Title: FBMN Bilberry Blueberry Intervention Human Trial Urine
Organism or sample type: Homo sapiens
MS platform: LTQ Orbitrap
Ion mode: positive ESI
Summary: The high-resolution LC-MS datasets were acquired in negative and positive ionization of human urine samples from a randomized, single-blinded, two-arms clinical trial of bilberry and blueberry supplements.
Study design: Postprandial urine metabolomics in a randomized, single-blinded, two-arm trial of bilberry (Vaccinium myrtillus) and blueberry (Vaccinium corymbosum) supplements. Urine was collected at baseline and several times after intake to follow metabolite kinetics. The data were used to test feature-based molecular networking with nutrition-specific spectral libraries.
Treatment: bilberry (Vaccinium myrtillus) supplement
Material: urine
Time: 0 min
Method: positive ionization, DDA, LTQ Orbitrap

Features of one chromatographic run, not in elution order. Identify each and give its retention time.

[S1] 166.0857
53.898; 7%
53.900; 8%
53.911; 12%
53.919; 9%
53.922; 6%
53.927; 9%
53.931; 12%
53.941; 6%
53.946; 6%
53.951; 6%
53.961; 7%
53.973; 8%
53.984; 6%
120.080; 100% (C8H10N+ loss of CH2O2)
Assignment: Composition C9H12NO2+; not identified further. Confidence 0.93. Eluted at 9.8 min.
Chance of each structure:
Cinnamic acid, O=C(O)C=Cc1ccccc1 as [M+NH4]+, p=0.25
Phenylalanine, NC(Cc1ccccc1)C(=O)O as [M+H]+, p=0.03
other, p=0.72

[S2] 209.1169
135.044; 11% (C8H7O2+ loss of C4H10O)
139.039; 43% (C7H7O3+ loss of C5H10)
153.054; 100% (C8H9O3+ loss of C4H8)
Assignment: Composition C12H17O3+; not identified further. Confidence 1.00. Eluted at 8.6 min.

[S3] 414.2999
128.845; 9%
128.857; 8%
143.026; 17%
201.163; 10% (C15H21+)
243.211; 7%
262.760; 13%
278.173; 8%
318.256; 11%
321.257; 38% (C24H33+ loss of C2H7NO3)
339.267; 100% (C24H35O+ loss of C2H5NO2)
341.375; 49%
343.197; 12%
353.183; 7%
396.285; 9%
Assignment: Composition C26H40NO3+; not identified further. Likely class: Steroids and steroid derivatives. Confidence 0.99. Eluted at 8.9 min.

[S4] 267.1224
69.033; 5% (C4H5O+ loss of C10H14O4)
93.069; 11% (C7H9+ loss of C7H10O5)
105.069; 22% (C8H9+ loss of C6H10O5)
111.043; 7% (C6H7O2+ loss of C8H12O3)
121.064; 100% (C8H9O+ loss of C6H10O4)
129.054; 20% (C6H9O3+ loss of C8H10O2)
147.065; 26% (C6H11O4+ loss of C8H8O)
Assignment: Composition C14H19O5+; not identified further. Confidence 0.99. Eluted at 9.5 min.

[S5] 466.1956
143.029; 8%
283.143; 9% (C17H19N2O2+ loss of C8H9NO4)
285.123; 55% (C16H17N2O3+ loss of C9H11NO3)
297.122; 63% (C17H17N2O3+ loss of C8H11NO3)
306.133; 9% (C16H20NO5+ loss of C9H8N2O)
331.129; 20% (C17H19N2O5+ loss of C8H9NO)
341.375; 23%
343.128; 55% (C18H19N2O5+ loss of C7H9NO)
388.165; 24% (C23H22N3O3+ loss of C2H6O3)
393.167; 8%
404.194; 9%
406.175; 100% (C23H24N3O4+ loss of C2H4O2)
430.174; 21% (C25H24N3O4+ loss of 2 H2O)
448.185; 82% (C25H26N3O5+ loss of H2O)
Assignment: C25H28N3O6+; most likely C25H27N3O6 as [M+H]+. No structure assigned. Likely class: Tetrapyrroles and derivatives. Confidence 0.94. Eluted at 8.5 min.
Chance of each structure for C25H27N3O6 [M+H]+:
Uroerythrin, C=CC1=C(C)C(=O)N=C1C=c1[nH]c(=Cc2[nH]c(O)c(C)c2CCC(=O)O)c(CCC(=O)O)c1C, p=0.25
C=CC1=C(C)C(=Cc2[nH]c(C=C3NC(=O)C(C)=C3CCC(=O)O)c(CCC(=O)O)c2C)NC1=O, p=0.23
other, p=0.52

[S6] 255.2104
131.085; 16% (C10H11+ loss of C9H16)
133.101; 14% (C10H13+ loss of C9H14)
145.101; 51% (C11H13+ loss of C8H14)
147.116; 35% (C11H15+ loss of C8H12)
159.116; 69% (C12H15+ loss of C7H12)
161.132; 26% (C12H17+ loss of C7H10)
171.116; 20% (C13H15+ loss of C6H12)
173.132; 75% (C13H17+ loss of C6H10)
175.148; 13% (C13H19+ loss of C6H8)
185.132; 49% (C14H17+ loss of C5H10)
187.148; 24% (C14H19+ loss of C5H8)
199.148; 100% (C15H19+ loss of C4H8)
213.163; 37% (C16H21+ loss of C3H6)
227.179; 24% (C17H23+ loss of C2H4)
Assignment: Composition C19H27+; not identified further. Possibly formed in the source. Confidence 1.00. Eluted at 8.7 min.

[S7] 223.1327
53.893; 5%
53.896; 5%
53.905; 6%
53.912; 5%
53.921; 6%
53.924; 6%
53.944; 4%
135.044; 41% (C8H7O2+ loss of C5H12O)
153.054; 46% (C8H9O3+ loss of C5H10)
163.111; 5% (C11H15O+ loss of C2H4O2)
167.070; 100% (C9H11O3+ loss of C4H8)
191.106; 10% (C12H15O2+ loss of CH4O)
193.122; 8% (C12H17O2+ loss of CH2O)
Assignment: Composition C13H19O3+; not identified further. Confidence 0.99. Eluted at 10.3 min.

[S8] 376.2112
158.081; 10% (C7H12NO3+)
165.090; 19% (C10H13O2+)
170.117; 5% (C9H16NO2+)
177.091; 7% (C11H13O2+ loss of C10H17NO3)
205.122; 5% (C13H17O2+ loss of C8H13NO3)
273.147; 4% (C17H21O3+ loss of C4H9NO2)
273.184; 9% (C18H25O2+ loss of C3H5NO3)
283.169; 16% (C19H23O2+ loss of C2H7NO3)
301.179; 100% (C19H25O3+ loss of C2H5NO2)
341.389; 7%
358.201; 51% (C21H28NO4+ loss of H2O)
Assignment: C21H30NO5+; most likely C21H29NO5 as [M+H]+. No structure assigned. Confidence 0.75. Eluted at 8.5 min.
